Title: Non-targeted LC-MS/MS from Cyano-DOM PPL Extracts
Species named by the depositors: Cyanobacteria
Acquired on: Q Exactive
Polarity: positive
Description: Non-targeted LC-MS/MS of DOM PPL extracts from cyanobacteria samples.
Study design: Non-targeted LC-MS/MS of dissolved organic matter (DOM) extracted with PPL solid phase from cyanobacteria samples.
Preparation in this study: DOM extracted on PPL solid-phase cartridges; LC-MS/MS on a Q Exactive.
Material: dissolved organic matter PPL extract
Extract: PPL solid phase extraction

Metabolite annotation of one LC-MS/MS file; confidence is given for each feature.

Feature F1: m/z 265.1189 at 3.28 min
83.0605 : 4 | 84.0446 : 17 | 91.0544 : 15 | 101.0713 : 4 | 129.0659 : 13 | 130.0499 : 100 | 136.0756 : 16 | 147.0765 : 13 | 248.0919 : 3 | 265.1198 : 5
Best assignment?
Level 2: Phenylacetylglutamine | C13H16N2O4 | [M+H]+ | C(CCC(N)=O)(NC(=O)Cc1ccccc1)C(=O)O. (Organic acids and derivatives > Carboxylic acids and derivatives).
Annotated peaks: 83.0605 C4H7N2+ loss of C9H10O4; 84.0446 C4H6NO+ loss of C9H11NO3; 91.0544 C7H7+ benzyl/tropylium; 101.0713 C4H9N2O+ loss of C9H8O3; 129.0659 C5H9N2O2+ loss of C8H8O2; 130.0499 C5H8NO3+ from *C(CCC(N)=O)C(=O)O; 136.0756 C8H10NO+ from *NC(=O)Cc1ccccc1; 147.0765 C5H11N2O3+ from *NC(CCC(N)=O)C(=O)O; 248.0919 C13H14NO4+ loss of NH3; 265.1198 precursor

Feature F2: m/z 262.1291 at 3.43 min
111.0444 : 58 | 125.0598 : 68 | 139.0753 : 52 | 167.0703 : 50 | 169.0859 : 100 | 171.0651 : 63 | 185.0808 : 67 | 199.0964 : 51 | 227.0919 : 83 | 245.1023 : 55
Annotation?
The ion is C11H20NO6+. Confidence 1.00.
Annotated peaks: 111.0444 C6H7O2+ loss of C5H13NO4; 125.0598 C7H9O2+ loss of C4H11NO4; 139.0753 C8H11O2+ loss of C3H9NO4; 167.0703 C9H11O3+ loss of C2H9NO3; 169.0859 C9H13O3+ loss of C2H7NO3; 171.0651 C8H11O4+ loss of C3H9NO2; 185.0808 C9H13O4+ loss of C2H7NO2; 199.0964 C10H15O4+ loss of CH5NO2; 227.0919 C11H15O5+ loss of H2O + NH3; 245.1023 C11H17O6+ loss of NH3

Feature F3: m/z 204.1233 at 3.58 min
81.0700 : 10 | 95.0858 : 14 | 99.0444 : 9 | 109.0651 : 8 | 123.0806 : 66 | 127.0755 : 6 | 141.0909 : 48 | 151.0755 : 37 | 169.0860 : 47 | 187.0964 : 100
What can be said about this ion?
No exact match. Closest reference: gamma-Octanolactone, CCCCC1CCC(=O)O1 ([M+NH4]+ 160.1332), shifted by +43.9898 (+CO2). That gives C9H14O4 ([M+NH4]+). The link is tentative.
Annotated peaks: 81.0700 C6H9+ loss of C3H9NO4; 99.0444 C5H7O2+ loss of C4H11NO2; 127.0755 C7H11O2+ loss of C2H7NO2; 141.0909 C8H13O2+ loss of CH5NO2; 151.0755 C9H11O2+ loss of 2 H2O + NH3; 169.0860 C9H13O3+ loss of H2O + NH3; 187.0964 C9H15O4+ loss of NH3

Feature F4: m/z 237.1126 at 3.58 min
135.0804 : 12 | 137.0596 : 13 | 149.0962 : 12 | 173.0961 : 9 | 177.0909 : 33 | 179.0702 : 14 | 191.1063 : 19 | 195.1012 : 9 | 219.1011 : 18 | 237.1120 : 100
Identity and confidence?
The ion is C13H17O4+. Confidence 1.00.
Annotated peaks: 135.0804 C9H11O+ loss of C4H6O3; 137.0596 C8H9O2+ loss of C5H8O2; 149.0962 C10H13O+ loss of C3H4O3; 173.0961 C12H13O+ loss of CH2O2 + H2O; 177.0909 C11H13O2+ loss of C2H4O2; 179.0702 C10H11O3+ loss of C3H6O; 191.1063 C12H15O2+ loss of CH2O2; 195.1012 C11H15O3+ loss of C2H2O; 219.1011 C13H15O3+ loss of H2O; 237.1120 precursor

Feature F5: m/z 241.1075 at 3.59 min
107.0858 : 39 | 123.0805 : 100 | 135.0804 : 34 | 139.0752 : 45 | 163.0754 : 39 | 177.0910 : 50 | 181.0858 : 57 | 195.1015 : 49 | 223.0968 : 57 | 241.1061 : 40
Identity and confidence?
The ion is C12H17O5+. Confidence 1.00.
Annotated peaks: 107.0858 C8H11+ loss of C4H6O5; 123.0805 C8H11O+ loss of C4H6O4; 135.0804 C9H11O+ loss of C3H6O4; 139.0752 C8H11O2+ loss of C4H6O3; 163.0754 C10H11O2+ loss of C2H6O3; 177.0910 C11H13O2+ loss of CH2O2 + H2O; 181.0858 C10H13O3+ loss of C2H4O2; 195.1015 C11H15O3+ loss of CH2O2; 223.0968 C12H15O4+ loss of H2O; 241.1061 precursor

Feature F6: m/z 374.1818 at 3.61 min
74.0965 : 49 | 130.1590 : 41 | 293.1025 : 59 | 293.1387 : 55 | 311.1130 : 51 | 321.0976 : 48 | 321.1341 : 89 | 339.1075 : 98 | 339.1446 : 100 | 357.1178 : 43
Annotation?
The ion is C17H28NO8+. Confidence 0.99.
Annotated peaks: 293.1025 C15H17O6+ loss of C2H11NO2; 293.1387 C16H21O5+ loss of CH7NO3; 311.1130 C15H19O7+ loss of C2H9NO; 321.1341 C17H21O6+ loss of 2 H2O + NH3; 339.1446 C17H23O7+ loss of H2O + NH3

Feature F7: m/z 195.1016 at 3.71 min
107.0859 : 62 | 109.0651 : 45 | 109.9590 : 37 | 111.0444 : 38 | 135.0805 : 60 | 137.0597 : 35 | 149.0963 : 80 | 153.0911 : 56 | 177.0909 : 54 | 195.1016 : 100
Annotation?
The ion is C11H15O3+. Confidence 1.00.
Annotated peaks: 107.0859 C8H11+ loss of C3H4O3; 109.0651 C7H9O+ loss of C4H6O2; 111.0444 C6H7O2+ loss of C5H8O; 135.0805 C9H11O+ loss of C2H4O2; 137.0597 C8H9O2+ loss of C3H6O; 149.0963 C10H13O+ loss of CH2O2; 153.0911 C9H13O2+ loss of C2H2O; 177.0909 C11H13O2+ loss of H2O; 195.1016 precursor

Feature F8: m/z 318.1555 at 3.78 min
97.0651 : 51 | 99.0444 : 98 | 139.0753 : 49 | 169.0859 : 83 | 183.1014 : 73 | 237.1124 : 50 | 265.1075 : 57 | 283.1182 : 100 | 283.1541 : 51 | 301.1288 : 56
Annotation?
Ion C14H24NO7+, likely [M+NH4]+ of C14H20O7; structure open. Confidence 0.99.
Annotated peaks: 97.0651 C6H9O+; 99.0444 C5H7O2+; 139.0753 C8H11O2+ loss of C6H13NO5; 169.0859 C9H13O3+ loss of C5H11NO4; 183.1014 C10H15O3+ loss of C4H9NO4; 237.1124 C13H17O4+ loss of CH7NO3; 265.1075 C14H17O5+ loss of 2 H2O + NH3; 283.1182 C14H19O6+ loss of H2O + NH3; 301.1288 C14H21O7+ loss of NH3

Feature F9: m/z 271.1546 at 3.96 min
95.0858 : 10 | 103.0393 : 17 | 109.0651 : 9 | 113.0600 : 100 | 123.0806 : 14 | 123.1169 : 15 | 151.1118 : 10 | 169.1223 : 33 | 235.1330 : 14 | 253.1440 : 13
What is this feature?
The ion is C14H23O5+. Confidence 1.00.
Annotated peaks: 95.0858 C7H11+ loss of C7H12O5; 103.0393 C4H7O3+ loss of C10H16O2; 109.0651 C7H9O+ loss of C7H14O4; 113.0600 C6H9O2+ loss of C8H14O3; 123.0806 C8H11O+ loss of C6H12O4; 123.1169 C9H15+ loss of C5H8O5; 151.1118 C10H15O+ loss of C4H8O4; 169.1223 C10H17O2+ loss of C4H6O3; 235.1330 C14H19O3+ loss of 2 H2O; 253.1440 C14H21O4+ loss of H2O

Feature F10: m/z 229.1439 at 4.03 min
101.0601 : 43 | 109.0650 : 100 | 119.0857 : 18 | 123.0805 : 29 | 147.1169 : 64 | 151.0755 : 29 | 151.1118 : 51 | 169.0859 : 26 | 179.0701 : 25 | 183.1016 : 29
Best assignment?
Ion C12H21O4+, likely [M+H]+ of C12H20O4; structure open. Confidence 0.94.
Annotated peaks: 101.0601 C5H9O2+ loss of C7H12O2; 109.0650 C7H9O+ loss of C5H12O3; 119.0857 C9H11+ loss of C3H10O4; 123.0805 C8H11O+ loss of C4H10O3; 147.1169 C11H15+ loss of CH6O4; 151.0755 C9H11O2+ loss of C3H10O2; 151.1118 C10H15O+ loss of C2H6O3; 169.0859 C9H13O3+ loss of C3H8O; 183.1016 C10H15O3+ loss of C2H6O

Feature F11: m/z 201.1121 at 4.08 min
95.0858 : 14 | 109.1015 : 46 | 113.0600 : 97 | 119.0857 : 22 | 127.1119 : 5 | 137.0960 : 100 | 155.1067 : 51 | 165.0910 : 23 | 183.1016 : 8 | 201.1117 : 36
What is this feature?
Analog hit: Sebacic acid | O=C(O)CCCCCCCCC(=O)O | [M+H-H2O]+ | delta +15.9949 | +O. That gives C10H17O4+. The link is tentative.
Annotated peaks: 95.0858 C7H11+ loss of C3H6O4; 113.0600 C6H9O2+ loss of C4H8O2; 119.0857 C9H11+ loss of CH6O4; 127.1119 C8H15O+ loss of C2H2O3; 137.0960 C9H13O+ loss of CH2O2 + H2O; 155.1067 C9H15O2+ loss of CH2O2; 165.0910 C10H13O2+ loss of 2 H2O; 183.1016 C10H15O3+ loss of H2O; 201.1117 precursor

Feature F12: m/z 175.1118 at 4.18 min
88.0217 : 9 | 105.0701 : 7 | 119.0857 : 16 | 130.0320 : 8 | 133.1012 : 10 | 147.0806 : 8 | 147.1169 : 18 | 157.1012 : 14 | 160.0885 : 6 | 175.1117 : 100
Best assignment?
The ion is C12H15O+. Confidence 1.00.
Annotated peaks: 105.0701 C8H9+ loss of C4H6O; 119.0857 C9H11+ loss of C3H4O; 133.1012 C10H13+ loss of C2H2O; 147.0806 C10H11O+ loss of C2H4; 147.1169 C11H15+ loss of CO; 157.1012 C12H13+ loss of H2O; 160.0885 C11H12O+•; 175.1117 precursor

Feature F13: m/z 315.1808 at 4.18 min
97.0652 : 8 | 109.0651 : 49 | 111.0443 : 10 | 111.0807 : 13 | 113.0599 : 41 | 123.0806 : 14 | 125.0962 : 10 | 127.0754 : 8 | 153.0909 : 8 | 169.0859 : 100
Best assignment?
The ion is C16H27O6+. Confidence 0.91.
Annotated peaks: 97.0652 C6H9O+; 109.0651 C7H9O+; 111.0443 C6H7O2+; 111.0807 C7H11O+; 113.0599 C6H9O2+; 123.0806 C8H11O+ loss of C8H16O5; 125.0962 C8H13O+ loss of C8H14O5; 127.0754 C7H11O2+ loss of C9H16O4; 153.0909 C9H13O2+ loss of C7H14O4; 169.0859 C9H13O3+ loss of C7H14O3

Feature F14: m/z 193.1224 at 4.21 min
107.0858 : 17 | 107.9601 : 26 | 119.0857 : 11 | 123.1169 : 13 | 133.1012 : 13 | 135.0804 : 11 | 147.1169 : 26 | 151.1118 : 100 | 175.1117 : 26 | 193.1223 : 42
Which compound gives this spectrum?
The ion is C12H17O2+. Confidence 1.00.
Annotated peaks: 107.0858 C8H11+ loss of C4H6O2; 119.0857 C9H11+ loss of C3H6O2; 123.1169 C9H15+ loss of C3H2O2; 133.1012 C10H13+ loss of C2H4O2; 135.0804 C9H11O+ loss of C3H6O; 147.1169 C11H15+ loss of CH2O2; 151.1118 C10H15O+ loss of C2H2O; 175.1117 C12H15O+ loss of H2O; 193.1223 precursor

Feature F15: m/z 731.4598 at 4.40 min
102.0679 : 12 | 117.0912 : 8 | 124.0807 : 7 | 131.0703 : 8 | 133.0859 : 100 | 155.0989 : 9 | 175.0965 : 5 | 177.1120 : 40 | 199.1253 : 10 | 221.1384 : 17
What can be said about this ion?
No annotation.

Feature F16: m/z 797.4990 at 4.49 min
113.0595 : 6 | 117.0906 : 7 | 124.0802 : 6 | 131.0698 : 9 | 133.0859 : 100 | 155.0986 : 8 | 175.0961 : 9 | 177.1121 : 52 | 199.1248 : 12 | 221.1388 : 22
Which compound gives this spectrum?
No annotation.

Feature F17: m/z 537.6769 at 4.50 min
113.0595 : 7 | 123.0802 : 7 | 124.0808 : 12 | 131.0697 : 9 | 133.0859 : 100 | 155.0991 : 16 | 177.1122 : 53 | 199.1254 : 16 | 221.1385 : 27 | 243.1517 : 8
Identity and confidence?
Unknown.

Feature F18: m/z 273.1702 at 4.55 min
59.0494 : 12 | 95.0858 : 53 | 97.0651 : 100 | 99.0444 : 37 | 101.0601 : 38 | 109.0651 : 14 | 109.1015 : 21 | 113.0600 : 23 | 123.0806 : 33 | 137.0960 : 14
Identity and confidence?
Ion C14H25O5+, likely [M+H]+ of C14H24O5; structure open. Confidence 0.86.
Annotated peaks: 59.0494 C3H7O+; 95.0858 C7H11+ loss of C7H14O5; 97.0651 C6H9O+ loss of C8H16O4; 99.0444 C5H7O2+ loss of C9H18O3; 101.0601 C5H9O2+ loss of C9H16O3; 109.0651 C7H9O+ loss of C7H16O4; 109.1015 C8H13+ loss of C6H12O5; 113.0600 C6H9O2+ loss of C8H16O3; 123.0806 C8H11O+ loss of C6H14O4; 137.0960 C9H13O+ loss of C5H12O4

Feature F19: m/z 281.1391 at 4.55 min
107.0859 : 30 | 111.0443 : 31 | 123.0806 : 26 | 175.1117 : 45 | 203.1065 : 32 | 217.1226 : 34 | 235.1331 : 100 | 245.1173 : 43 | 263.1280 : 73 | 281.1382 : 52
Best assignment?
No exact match. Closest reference: Burrodin, C=C1C(=O)OC2CC(C)C3C(O)CC(=O)C3(C)CC12 ([M+H]+ 265.1434), shifted by +15.9949 (+O). That gives C15H20O5 ([M+H]+). Treat the relationship as a lead only.
Annotated peaks: 107.0859 C8H11+ loss of C7H10O5; 111.0443 C6H7O2+ loss of C9H14O3; 123.0806 C8H11O+ loss of C7H10O4; 175.1117 C12H15O+ loss of C3H6O4; 203.1065 C13H15O2+ loss of C2H6O3; 217.1226 C14H17O2+ loss of CH2O2 + H2O; 235.1331 C14H19O3+ loss of CH2O2; 245.1173 C15H17O3+ loss of 2 H2O; 263.1280 C15H19O4+ loss of H2O; 281.1382 precursor

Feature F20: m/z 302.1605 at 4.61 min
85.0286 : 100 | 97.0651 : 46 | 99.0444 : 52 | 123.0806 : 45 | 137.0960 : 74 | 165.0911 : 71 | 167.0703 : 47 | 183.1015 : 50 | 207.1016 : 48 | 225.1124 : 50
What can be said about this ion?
Lipid: CAR 7:2;O2 (C14H23NO6, [M+H]+). The places of the oxygens and of any double bond are not determined.
Annotated peaks: 85.0286 C4H5O2+; 97.0651 C6H9O+; 99.0444 C5H7O2+; 123.0806 C8H11O+ loss of C6H13NO5; 137.0960 C9H13O+ loss of C5H11NO5; 165.0911 C10H13O2+ loss of C4H11NO4; 167.0703 C9H11O3+ loss of C5H13NO3; 183.1015 C10H15O3+ loss of C4H9NO3; 207.1016 C12H15O3+ loss of C2H9NO3; 225.1124 C12H17O4+ loss of C2H7NO2

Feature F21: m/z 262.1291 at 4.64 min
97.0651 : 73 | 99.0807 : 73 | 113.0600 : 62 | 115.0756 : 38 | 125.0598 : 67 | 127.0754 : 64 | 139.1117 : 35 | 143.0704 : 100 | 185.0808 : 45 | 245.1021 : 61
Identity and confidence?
The ion is C11H20NO6+. Confidence 1.00.
Annotated peaks: 97.0651 C6H9O+ loss of C5H11NO5; 99.0807 C6H11O+ loss of C5H9NO5; 113.0600 C6H9O2+ loss of C5H11NO4; 115.0756 C6H11O2+ loss of C5H9NO4; 125.0598 C7H9O2+ loss of C4H11NO4; 127.0754 C7H11O2+ loss of C4H9NO4; 139.1117 C9H15O+ loss of C2H5NO5; 143.0704 C7H11O3+ loss of C4H9NO3; 185.0808 C9H13O4+ loss of C2H7NO2; 245.1021 C11H17O6+ loss of NH3

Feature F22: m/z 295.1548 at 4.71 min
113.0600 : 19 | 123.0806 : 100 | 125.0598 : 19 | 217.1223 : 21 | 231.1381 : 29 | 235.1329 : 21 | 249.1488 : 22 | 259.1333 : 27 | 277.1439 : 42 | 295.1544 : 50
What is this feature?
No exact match. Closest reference: artemisinin, CC1CCC2C(C)C(=O)OC3OC4(C)CCC1C32OO4 ([M+H-H2O]+ 265.1434), shifted by +30.0106 (+CH2O). Ion formula C16H23O5+. The scaffold is a hypothesis.
Annotated peaks: 123.0806 C8H11O+ loss of C8H12O4; 125.0598 C7H9O2+ loss of C9H14O3; 217.1223 C14H17O2+ loss of C2H6O3; 231.1381 C15H19O2+ loss of CH2O2 + H2O; 235.1329 C14H19O3+ loss of C2H4O2; 249.1488 C15H21O3+ loss of CH2O2; 259.1333 C16H19O3+ loss of 2 H2O; 277.1439 C16H21O4+ loss of H2O; 295.1544 precursor

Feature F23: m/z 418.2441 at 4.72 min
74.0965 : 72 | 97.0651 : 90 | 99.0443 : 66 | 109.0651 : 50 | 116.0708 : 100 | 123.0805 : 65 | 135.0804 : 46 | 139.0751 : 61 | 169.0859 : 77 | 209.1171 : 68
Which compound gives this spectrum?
Ion formula probably C20H36NO8+. Confidence 0.80.
Annotated peaks: 97.0651 C6H9O+; 99.0443 C5H7O2+; 109.0651 C7H9O+; 123.0805 C8H11O+; 135.0804 C9H11O+; 139.0751 C8H11O2+; 169.0859 C9H13O3+; 209.1171 C12H17O3+

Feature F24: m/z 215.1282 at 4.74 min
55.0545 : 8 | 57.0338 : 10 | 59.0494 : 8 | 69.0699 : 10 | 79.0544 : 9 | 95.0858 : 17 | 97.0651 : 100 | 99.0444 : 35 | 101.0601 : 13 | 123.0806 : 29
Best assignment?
Ion C11H19O4+, likely [M+H]+ of C11H18O4; structure open. Confidence 0.95.
Annotated peaks: 55.0545 C4H7+ loss of C7H12O4; 57.0338 C3H5O+ loss of C8H14O3; 59.0494 C3H7O+ loss of C8H12O3; 69.0699 C5H9+ loss of C6H10O4; 79.0544 C6H7+ loss of C5H12O4; 95.0858 C7H11+ loss of C4H8O4; 97.0651 C6H9O+ loss of C5H10O3; 99.0444 C5H7O2+ loss of C6H12O2; 101.0601 C5H9O2+ loss of C6H10O2; 123.0806 C8H11O+ loss of C3H8O3

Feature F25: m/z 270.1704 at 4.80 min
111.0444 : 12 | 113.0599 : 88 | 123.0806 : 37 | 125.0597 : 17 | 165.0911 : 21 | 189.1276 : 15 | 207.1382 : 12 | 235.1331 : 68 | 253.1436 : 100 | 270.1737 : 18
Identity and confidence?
The ion is C14H24NO4+. Confidence 1.00.
Annotated peaks: 111.0444 C6H7O2+ loss of C8H17NO2; 113.0599 C6H9O2+ loss of C8H15NO2; 123.0806 C8H11O+ loss of C6H13NO3; 125.0597 C7H9O2+ loss of C7H15NO2; 165.0911 C10H13O2+ loss of C4H11NO2; 189.1276 C13H17O+ loss of CH7NO3; 207.1382 C13H19O2+ loss of CH5NO2; 235.1331 C14H19O3+ loss of H2O + NH3; 253.1436 C14H21O4+ loss of NH3

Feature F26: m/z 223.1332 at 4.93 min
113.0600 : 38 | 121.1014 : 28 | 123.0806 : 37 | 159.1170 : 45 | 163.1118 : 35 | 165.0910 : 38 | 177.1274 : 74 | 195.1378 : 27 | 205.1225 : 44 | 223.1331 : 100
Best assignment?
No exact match. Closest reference: 1,2-Dihydro-alpha-santonin, CC1=C2C3OC(=O)C(C)C3CCC2(C)CCC1=O ([M+H]+ 249.1485), shifted by -26.0157 (-C2H2). So [M+H]+ of C13H18O3. The link is tentative.
Annotated peaks: 121.1014 C9H13+ loss of C4H6O3; 123.0806 C8H11O+ loss of C5H8O2; 159.1170 C12H15+ loss of CH2O2 + H2O; 163.1118 C11H15O+ loss of C2H4O2; 165.0910 C10H13O2+ loss of C3H6O; 177.1274 C12H17O+ loss of CH2O2; 195.1378 C12H19O2+ loss of CO; 205.1225 C13H17O2+ loss of H2O; 223.1331 precursor

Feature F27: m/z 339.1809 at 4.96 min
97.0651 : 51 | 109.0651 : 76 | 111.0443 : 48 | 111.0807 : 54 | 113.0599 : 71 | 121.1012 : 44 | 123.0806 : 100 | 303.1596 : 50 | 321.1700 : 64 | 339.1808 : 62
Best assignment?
The ion is C18H27O6+. Confidence 0.94.
Annotated peaks: 97.0651 C6H9O+; 109.0651 C7H9O+; 111.0443 C6H7O2+; 111.0807 C7H11O+; 113.0599 C6H9O2+; 121.1012 C9H13+; 123.0806 C8H11O+; 303.1596 C18H23O4+ loss of 2 H2O; 321.1700 C18H25O5+ loss of H2O; 339.1808 precursor

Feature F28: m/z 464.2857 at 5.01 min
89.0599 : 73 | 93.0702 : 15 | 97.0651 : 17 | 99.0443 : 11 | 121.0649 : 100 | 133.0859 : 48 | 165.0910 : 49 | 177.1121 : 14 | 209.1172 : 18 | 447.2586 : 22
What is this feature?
The ion is C22H42NO9+. Confidence 0.97.
Annotated peaks: 89.0599 C4H9O2+; 93.0702 C7H9+; 97.0651 C6H9O+; 99.0443 C5H7O2+; 121.0649 C8H9O+; 133.0859 C6H13O3+; 165.0910 C10H13O2+; 177.1121 C8H17O4+; 209.1172 C12H17O3+; 447.2586 C22H39O9+ loss of NH3

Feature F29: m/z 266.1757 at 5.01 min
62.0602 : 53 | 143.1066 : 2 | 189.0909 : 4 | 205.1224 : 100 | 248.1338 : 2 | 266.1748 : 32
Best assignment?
The ion is C15H24NO3+. Confidence 0.99.
Annotated peaks: 62.0602 C2H8NO+; 205.1224 C13H17O2+ loss of C2H7NO; 266.1748 precursor

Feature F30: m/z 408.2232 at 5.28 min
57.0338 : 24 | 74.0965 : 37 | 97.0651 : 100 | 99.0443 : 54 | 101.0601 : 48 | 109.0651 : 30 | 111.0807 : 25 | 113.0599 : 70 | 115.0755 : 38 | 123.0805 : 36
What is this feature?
The ion is C18H34NO9+. Confidence 1.00.
Annotated peaks: 57.0338 C3H5O+; 97.0651 C6H9O+; 99.0443 C5H7O2+; 101.0601 C5H9O2+; 109.0651 C7H9O+; 111.0807 C7H11O+; 113.0599 C6H9O2+; 115.0755 C6H11O2+; 123.0805 C8H11O+

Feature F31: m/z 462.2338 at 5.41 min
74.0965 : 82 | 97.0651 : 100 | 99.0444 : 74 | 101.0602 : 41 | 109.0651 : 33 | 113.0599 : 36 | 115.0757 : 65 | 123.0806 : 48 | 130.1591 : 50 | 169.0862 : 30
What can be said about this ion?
The ion is C21H36NO10+. Confidence 0.91.
Annotated peaks: 97.0651 C6H9O+; 99.0444 C5H7O2+; 101.0602 C5H9O2+; 109.0651 C7H9O+; 113.0599 C6H9O2+; 115.0757 C6H11O2+; 123.0806 C8H11O+; 169.0862 C9H13O3+

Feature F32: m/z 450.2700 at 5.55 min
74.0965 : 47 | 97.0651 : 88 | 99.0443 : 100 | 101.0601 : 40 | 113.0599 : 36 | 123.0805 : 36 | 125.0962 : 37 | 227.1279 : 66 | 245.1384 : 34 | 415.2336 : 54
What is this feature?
The ion is C21H40NO9+. Confidence 0.98.
Annotated peaks: 97.0651 C6H9O+; 99.0443 C5H7O2+; 101.0601 C5H9O2+; 113.0599 C6H9O2+; 123.0805 C8H11O+; 125.0962 C8H13O+; 227.1279 C12H19O4+; 245.1384 C12H21O5+; 415.2336 C21H35O8+ loss of H2O + NH3

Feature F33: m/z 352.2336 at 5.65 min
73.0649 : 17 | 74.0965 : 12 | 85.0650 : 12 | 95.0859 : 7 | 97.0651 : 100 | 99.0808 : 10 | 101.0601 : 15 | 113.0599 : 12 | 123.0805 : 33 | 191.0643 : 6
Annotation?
Ion C16H34NO7+, likely [M+NH4]+ of C16H30O7; structure open. Confidence 0.91.
Annotated peaks: 73.0649 C4H9O+; 85.0650 C5H9O+; 95.0859 C7H11+; 97.0651 C6H9O+; 99.0808 C6H11O+; 101.0601 C5H9O2+; 113.0599 C6H9O2+; 123.0805 C8H11O+

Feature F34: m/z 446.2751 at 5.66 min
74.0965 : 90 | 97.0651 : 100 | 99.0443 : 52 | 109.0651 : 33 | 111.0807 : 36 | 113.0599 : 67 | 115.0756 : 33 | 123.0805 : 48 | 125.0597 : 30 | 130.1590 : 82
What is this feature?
The ion is C22H40NO8+. Confidence 0.99.
Annotated peaks: 97.0651 C6H9O+; 99.0443 C5H7O2+; 109.0651 C7H9O+; 111.0807 C7H11O+; 113.0599 C6H9O2+; 115.0756 C6H11O2+; 123.0805 C8H11O+; 125.0597 C7H9O2+

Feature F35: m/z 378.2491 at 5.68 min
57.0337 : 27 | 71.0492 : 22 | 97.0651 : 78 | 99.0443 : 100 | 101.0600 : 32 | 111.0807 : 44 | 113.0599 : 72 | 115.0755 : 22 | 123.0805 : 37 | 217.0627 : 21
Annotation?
Ion C18H36NO7+, likely [M+NH4]+ of C18H32O7; structure open. Confidence 0.98.
Annotated peaks: 57.0337 C3H5O+; 71.0492 C4H7O+; 97.0651 C6H9O+; 99.0443 C5H7O2+; 101.0600 C5H9O2+; 111.0807 C7H11O+; 113.0599 C6H9O2+; 115.0755 C6H11O2+; 123.0805 C8H11O+

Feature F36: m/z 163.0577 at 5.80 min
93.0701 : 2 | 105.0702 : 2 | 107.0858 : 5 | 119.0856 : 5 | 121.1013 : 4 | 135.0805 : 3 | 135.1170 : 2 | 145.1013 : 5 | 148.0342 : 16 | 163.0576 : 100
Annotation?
The ion is C10H11S+. May be an in-source fragment. Confidence 0.96.
Annotated peaks: 93.0701 C7H9+ loss of C3H2S; 105.0702 C8H9+ loss of C2H2S; 119.0856 C9H11+ loss of CS; 148.0342 C9H8S+•; 163.0576 precursor

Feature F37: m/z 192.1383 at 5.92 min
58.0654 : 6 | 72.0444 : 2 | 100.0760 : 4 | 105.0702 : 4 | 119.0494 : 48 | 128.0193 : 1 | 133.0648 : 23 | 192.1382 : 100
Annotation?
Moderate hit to DEET, CCN(CC)C(=O)c1cccc(C)c1; C12H17NO as [M+H]+. The formula is firmer than the structure. Belongs to Benzene and substituted derivatives.
Annotated peaks: 72.0444 C3H6NO+ loss of C9H12; 100.0760 C5H10NO+ loss of C7H8; 105.0702 C8H9+ loss of C4H9NO; 119.0494 C8H7O+ loss of C4H11N; 133.0648 C9H9O+ loss of C3H9N; 192.1382 precursor

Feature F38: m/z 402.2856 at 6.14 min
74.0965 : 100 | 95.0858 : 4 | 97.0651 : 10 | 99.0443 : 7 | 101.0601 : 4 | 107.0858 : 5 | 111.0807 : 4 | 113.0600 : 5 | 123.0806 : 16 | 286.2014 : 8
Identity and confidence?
The ion is C21H40NO6+. Confidence 0.99.
Annotated peaks: 74.0965 C4H12N+; 97.0651 C6H9O+; 99.0443 C5H7O2+; 107.0858 C8H11+; 113.0600 C6H9O2+; 123.0806 C8H11O+; 286.2014 C15H28NO4+ loss of C6H12O2
